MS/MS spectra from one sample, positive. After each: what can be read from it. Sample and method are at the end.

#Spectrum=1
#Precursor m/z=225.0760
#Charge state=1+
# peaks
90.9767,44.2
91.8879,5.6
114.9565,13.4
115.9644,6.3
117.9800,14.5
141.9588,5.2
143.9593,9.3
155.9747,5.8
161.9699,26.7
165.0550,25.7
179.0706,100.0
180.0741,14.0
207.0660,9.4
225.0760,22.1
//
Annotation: Ion C11H13O5+, likely [M+H]+ of C11H12O5; structure open. RT 2.6 min.
Peaks: 165.0550 C9H9O3+ loss of C2H4O2 | 179.0706 C10H11O3+ loss of CH2O2 | 207.0660 C11H11O4+ loss of H2O | 225.0760 C11H13O5+ precursor

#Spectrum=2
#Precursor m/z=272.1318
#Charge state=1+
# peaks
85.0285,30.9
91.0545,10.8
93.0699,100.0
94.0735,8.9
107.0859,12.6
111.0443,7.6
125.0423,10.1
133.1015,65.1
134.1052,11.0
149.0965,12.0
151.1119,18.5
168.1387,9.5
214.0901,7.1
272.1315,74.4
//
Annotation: Ion formula C13H22NO3S+; adduct and structure open. RT 2.8 min.
Peaks: 85.0285 C4H5O2+ | 91.0545 C7H7+ | 93.0699 C7H9+ | 107.0859 C8H11+ | 111.0443 C6H7O2+ | 125.0423 C7H9S+ | 133.1015 C10H13+ | 149.0965 C10H13O+ | 151.1119 C10H15O+ | 168.1387 C10H18NO+ | 214.0901 C10H16NO2S+ loss of C3H6O | 272.1315 C13H22NO3S+ precursor

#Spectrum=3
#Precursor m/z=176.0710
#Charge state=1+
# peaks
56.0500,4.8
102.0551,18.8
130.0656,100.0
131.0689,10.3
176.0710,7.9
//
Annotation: Ion C10H10NO2+, likely [M+H]+ of C10H9NO2; structure open. RT 3.0 min.
Peaks: 56.0500 C3H6N+ | 130.0656 C9H8N+ loss of CH2O2 | 176.0710 C10H10NO2+ precursor
Ranked candidates for C10H9NO2 [M+H]+: Indole-3-acetic acid, O=C(O)Cc1c[nH]c2ccccc12: 0.29 | not listed: 0.71

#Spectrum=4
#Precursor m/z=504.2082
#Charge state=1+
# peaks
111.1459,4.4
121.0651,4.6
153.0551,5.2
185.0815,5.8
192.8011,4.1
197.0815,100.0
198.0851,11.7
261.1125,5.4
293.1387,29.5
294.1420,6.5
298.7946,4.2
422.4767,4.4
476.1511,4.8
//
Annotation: Ion C22H34NO12+, likely [M+NH4]+ of C22H30O12; structure open. RT 3.1 min.
Peaks: 121.0651 C8H9O+ | 153.0551 C8H9O3+ | 185.0815 C9H13O4+ | 197.0815 C10H13O4+ | 261.1125 C15H17O4+ | 293.1387 C16H21O5+

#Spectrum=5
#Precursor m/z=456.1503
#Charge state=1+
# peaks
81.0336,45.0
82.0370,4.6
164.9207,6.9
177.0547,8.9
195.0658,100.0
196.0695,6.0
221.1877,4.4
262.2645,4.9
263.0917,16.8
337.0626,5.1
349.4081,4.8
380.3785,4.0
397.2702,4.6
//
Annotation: Ion C20H26NO11+, likely [M+NH4]+ of C20H22O11; structure open. RT 3.3 min.
Peaks: 81.0336 C5H5O+ | 177.0547 C10H9O3+ | 195.0658 C10H11O4+ | 263.0917 C14H15O5+

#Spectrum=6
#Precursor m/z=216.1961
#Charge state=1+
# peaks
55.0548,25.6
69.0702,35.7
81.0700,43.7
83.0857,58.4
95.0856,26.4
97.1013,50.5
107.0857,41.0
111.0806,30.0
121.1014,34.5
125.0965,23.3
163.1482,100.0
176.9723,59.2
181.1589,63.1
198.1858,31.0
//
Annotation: Ion formula C12H26NO2+; adduct and structure open. RT 3.6 min.
Peaks: 55.0548 C4H7+ | 69.0702 C5H9+ | 81.0700 C6H9+ | 83.0857 C6H11+ | 95.0856 C7H11+ | 97.1013 C7H13+ | 107.0857 C8H11+ | 111.0806 C7H11O+ | 121.1014 C9H13+ loss of C3H13NO2 | 163.1482 C12H19+ loss of 2 H2O + NH3 | 181.1589 C12H21O+ loss of H2O + NH3 | 198.1858 C12H24NO+ loss of H2O
Ranked candidates for C12H25NO2 [M+H]+: 12-hydroxydodecanamide, NC(=O)CCCCCCCCCCCO: 0.15 | 3-hydroxydodecanamide, CCCCCCCCCC(O)CC(N)=O: 0.07 | not listed: 0.78

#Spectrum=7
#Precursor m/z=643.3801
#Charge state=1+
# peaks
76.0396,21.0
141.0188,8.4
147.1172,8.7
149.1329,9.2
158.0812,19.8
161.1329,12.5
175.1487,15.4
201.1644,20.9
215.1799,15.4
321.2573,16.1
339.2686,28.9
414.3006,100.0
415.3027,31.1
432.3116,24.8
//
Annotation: Ion C32H55N2O11+, likely [M+NH4]+ of C32H51NO11; structure open. Class: Steroids and steroid derivatives. RT 4.1 min.
Peaks: 76.0396 C2H6NO2+ | 141.0188 C6H5O4+ | 147.1172 C11H15+ | 149.1329 C11H17+ | 158.0812 C7H12NO3+ | 161.1329 C12H17+ | 175.1487 C13H19+ | 201.1644 C15H21+ | 215.1799 C16H23+ | 321.2573 C24H33+ | 339.2686 C24H35O+ | 414.3006 C26H40NO3+ | 432.3116 C26H42NO4+
Ranked candidates for C32H51NO11 [M+NH4]+: Glycochenodeoxycholic acid 3-glucuronide, CC(CCC(=O)NCC(=O)O)C1CCC2C3C(O)CC4CC(OC5OC(C(=O)O)C(O)C(O)C5O)CCC4(C)C3CCC12C: 0.30 | not listed: 0.70

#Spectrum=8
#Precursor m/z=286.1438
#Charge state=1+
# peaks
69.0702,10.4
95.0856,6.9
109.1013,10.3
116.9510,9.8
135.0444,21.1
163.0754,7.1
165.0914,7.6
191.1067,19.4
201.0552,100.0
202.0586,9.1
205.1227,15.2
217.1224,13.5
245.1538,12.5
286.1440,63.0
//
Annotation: Ion formula C17H20NO3+; adduct and structure open. Class: Benzodioxoles. RT 4.6 min.
Peaks: 69.0702 C5H9+ | 95.0856 C7H11+ | 109.1013 C8H13+ | 135.0444 C8H7O2+ | 163.0754 C10H11O2+ | 165.0914 C10H13O2+ | 191.1067 C12H15O2+ loss of C5H5NO | 201.0552 C12H9O3+ loss of C5H11N | 205.1227 C13H17O2+ loss of C4H3NO | 217.1224 C14H17O2+ loss of C3H3NO | 286.1440 C17H20NO3+ precursor

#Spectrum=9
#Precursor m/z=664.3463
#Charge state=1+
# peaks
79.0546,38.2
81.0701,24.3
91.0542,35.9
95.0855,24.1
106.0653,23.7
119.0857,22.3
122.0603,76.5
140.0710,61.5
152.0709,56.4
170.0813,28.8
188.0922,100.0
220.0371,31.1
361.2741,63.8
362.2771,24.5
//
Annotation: Ion C31H55NO12P+, likely [M+H]+ of C31H54NO12P; structure open. RT 4.9 min.
Peaks: 79.0546 C6H7+ | 81.0701 C6H9+ | 91.0542 C7H7+ | 95.0855 C7H11+ | 106.0653 C7H8N+ | 119.0857 C9H11+ | 122.0603 C7H8NO+ | 140.0710 C7H10NO2+ | 152.0709 C8H10NO2+ | 170.0813 C8H12NO3+ | 188.0922 C8H14NO4+ | 220.0371 C7H11NO5P+ | 361.2741 C23H37O3+
Ranked candidates for C31H54NO12P [M+H]+: CCCCCC=CCC=CCC=CCC=CCCCC(=O)OC(CO)COP(=O)(O)OCCNCC1(O)OCC(O)C(O)C1O (in silico): 0.14 | CCCCCC=CCC=CCC=CCC=CCCCC(=O)OCC(O)COP(=O)(O)OCCNCC1(O)OCC(O)C(O)C1O (in silico): 0.08 | not listed: 0.78

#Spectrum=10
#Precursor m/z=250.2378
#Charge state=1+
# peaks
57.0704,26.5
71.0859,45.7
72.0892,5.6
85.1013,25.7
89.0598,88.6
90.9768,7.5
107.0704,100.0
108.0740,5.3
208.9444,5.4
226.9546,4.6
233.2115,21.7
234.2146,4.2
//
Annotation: Ion C13H32NO3+, likely [M+NH4]+ of C13H28O3; structure open. Class: Organooxygen compounds. RT 5.0 min.
Peaks: 57.0704 C4H9+ | 71.0859 C5H11+ | 85.1013 C6H13+ | 107.0704 C4H11O3+ | 233.2115 C13H29O3+ loss of NH3
Ranked candidates for C13H28O3 [M+NH4]+: 2-(2-nonoxyethoxy)ethanol, CCCCCCCCCOCCOCCO: 0.41 | 2-[2-(7-methyloctoxy)ethoxy]ethanol, CC(C)CCCCCCOCCOCCO: 0.09 | 2-[2-(6-methyloctoxy)ethoxy]ethanol, CCC(C)CCCCCOCCOCCO: 0.04 | not listed: 0.46

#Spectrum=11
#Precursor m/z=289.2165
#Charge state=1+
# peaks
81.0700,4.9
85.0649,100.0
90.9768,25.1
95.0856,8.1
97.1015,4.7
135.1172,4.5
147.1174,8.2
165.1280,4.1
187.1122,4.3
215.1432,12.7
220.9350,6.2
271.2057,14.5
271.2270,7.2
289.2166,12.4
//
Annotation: Ion formula C19H29O2+; adduct and structure open. RT 5.5 min.
Peaks: 81.0700 C6H9+ | 85.0649 C5H9O+ | 95.0856 C7H11+ | 97.1015 C7H13+ | 135.1172 C10H15+ | 147.1174 C11H15+ | 165.1280 C11H17O+ | 187.1122 C13H15O+ | 215.1432 C15H19O+ loss of C4H10O | 271.2057 C19H27O+ loss of H2O | 289.2166 C19H29O2+ precursor

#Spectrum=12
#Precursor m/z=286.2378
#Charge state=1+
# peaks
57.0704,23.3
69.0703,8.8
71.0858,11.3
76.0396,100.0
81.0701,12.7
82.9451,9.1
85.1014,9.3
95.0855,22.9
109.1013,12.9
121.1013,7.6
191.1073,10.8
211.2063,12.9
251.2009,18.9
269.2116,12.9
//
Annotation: Ion formula C16H32NO3+; adduct and structure open. RT 5.6 min.
Peaks: 57.0704 C4H9+ | 69.0703 C5H9+ | 71.0858 C5H11+ | 76.0396 C2H6NO2+ | 81.0701 C6H9+ | 85.1014 C6H13+ | 95.0855 C7H11+ | 109.1013 C8H13+ | 121.1013 C9H13+ | 211.2063 C14H27O+ loss of C2H5NO2 | 251.2009 C16H27O2+ loss of H2O + NH3 | 269.2116 C16H29O3+ loss of NH3

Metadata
Organism or sample type: Homo sapiens
MS platform: Q Exactive
Study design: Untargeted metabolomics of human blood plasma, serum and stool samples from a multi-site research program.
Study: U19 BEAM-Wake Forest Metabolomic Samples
Tags: Serum, Plasma, Fecal
Repository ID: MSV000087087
